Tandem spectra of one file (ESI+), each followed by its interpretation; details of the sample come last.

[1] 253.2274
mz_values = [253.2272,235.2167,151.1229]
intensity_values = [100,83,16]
ion = ["C15H29N2O+ (precursor)","C15H27N2+ (loss of H2O)","C9H15N2+"]
Annotation: Likely formula C15H28N2O ([M+H]+, ion C15H29N2O+). (p = 0.96). RT = 4.9 min

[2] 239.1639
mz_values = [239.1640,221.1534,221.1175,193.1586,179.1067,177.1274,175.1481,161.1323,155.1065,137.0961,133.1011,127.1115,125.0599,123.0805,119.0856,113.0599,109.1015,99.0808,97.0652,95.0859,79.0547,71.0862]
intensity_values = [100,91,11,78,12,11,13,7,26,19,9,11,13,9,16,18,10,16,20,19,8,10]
ion = ["C14H23O3+ (precursor)","C14H21O2+ (loss of H2O)","","C13H21O+ (loss of CH2O2)","C11H15O2+ (loss of C3H8O)","C12H17O+ (loss of C2H6O2)","","","C9H15O2+ (loss of C5H8O)","C9H13O+","C10H13+","C8H15O+","C7H9O2+","C8H11O+","C9H11+","C6H9O2+","C8H13+","C6H11O+","C6H9O+","C7H11+","C6H7+",""]
Annotation: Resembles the [M+H-H2O]+ spectrum of 5-(6-Methyl-6-hydroxyheptyl)furan-2(5H)-one (CC(C)(O)CCCCCC1C=CC(=O)O1, m/z 195.1380); the precursor differs by +C2H4O. Ion formula C14H23O3+. The formula is firmer than the structure. RT = 5.7 min

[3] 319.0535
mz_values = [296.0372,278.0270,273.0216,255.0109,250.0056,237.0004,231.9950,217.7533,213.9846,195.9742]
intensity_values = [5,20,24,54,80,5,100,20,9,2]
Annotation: No annotation. RT = 6.3 min

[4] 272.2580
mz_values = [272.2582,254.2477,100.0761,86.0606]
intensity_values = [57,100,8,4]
ion = ["C16H34NO2+ (precursor)","C16H32NO+ (loss of H2O)","C5H10NO+",""]
Annotation: Likely formula C16H33NO2 ([M+H]+, ion C16H34NO2+). (p = 0.81). RT = 7.0 min.
Chance of each structure for C16H33NO2 [M+H]+: CCCCCCCCCCCCN1CCOC(O)C1 (in silico): 0.11 | other: 0.89

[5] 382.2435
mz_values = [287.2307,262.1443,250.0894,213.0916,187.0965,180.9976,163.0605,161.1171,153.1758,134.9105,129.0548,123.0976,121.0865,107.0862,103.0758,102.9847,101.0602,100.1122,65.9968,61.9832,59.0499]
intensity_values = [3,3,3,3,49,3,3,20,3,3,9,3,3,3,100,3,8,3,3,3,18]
ion = ["","","","","C9H15O4+","","","C8H17O3+","","","C6H9O3+","","","","C5H11O2+","","C5H9O2+","","","","C3H7O+"]
Annotation: Likely formula C17H32O8 ([M+NH4]+, ion C17H36NO8+). (p = 0.93). RT = 7.1 min

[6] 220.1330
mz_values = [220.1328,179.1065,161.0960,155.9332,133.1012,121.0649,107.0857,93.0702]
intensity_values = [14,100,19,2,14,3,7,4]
ion = ["C13H18NO2+ (precursor)","C11H15O2+ (loss of C2H3N)","C11H13O+ (loss of C2H5NO)","","C10H13+ (loss of C3H5NO2)","","C8H11+",""]
Annotation: Composition C13H18NO2+; not identified further. (p = 0.99). RT = 7.3 min

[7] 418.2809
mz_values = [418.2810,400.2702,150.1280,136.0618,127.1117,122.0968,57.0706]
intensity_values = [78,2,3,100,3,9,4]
ion = ["C22H36N5O3+ (precursor)","","","C5H6N5+","","C8H12N+",""]
Annotation: Likely formula C22H35N5O3 ([M+H]+, ion C22H36N5O3+). Class: Imidazopyrimidines. (p = 0.94). RT = 7.5 min.
Chance of each structure for C22H35N5O3 [M+H]+: O=C(O)CCCCCCCCCCCCCCCC(=O)Nc1ncnc2nc[nH]c12 (in silico): 0.15 | CCCCCCCCCCCC(=O)Nc1ncnc2c1ncn2C1CCC(CO)O1: 0.05 | other: 0.80

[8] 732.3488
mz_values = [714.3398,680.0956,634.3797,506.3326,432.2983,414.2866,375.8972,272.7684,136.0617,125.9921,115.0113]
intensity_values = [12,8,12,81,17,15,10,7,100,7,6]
ion = ["C36H47F3N7O3S+ (loss of H2O)","","C36H48F2N6O2+•","","","","","","C5H6N5+","",""]
Annotation: Ion C36H49F3N7O4S+; neutral C36H48F3N7O4S, RDBE 15; structure open. RT = 7.7 min

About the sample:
Source given for the study: environmental samples
Preparation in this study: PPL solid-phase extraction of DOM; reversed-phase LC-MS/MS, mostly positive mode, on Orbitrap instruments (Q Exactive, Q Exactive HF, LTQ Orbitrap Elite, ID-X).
Sample: extract: PPL solid-phase extraction; method: laboratory 8; material: algae extract
Dataset: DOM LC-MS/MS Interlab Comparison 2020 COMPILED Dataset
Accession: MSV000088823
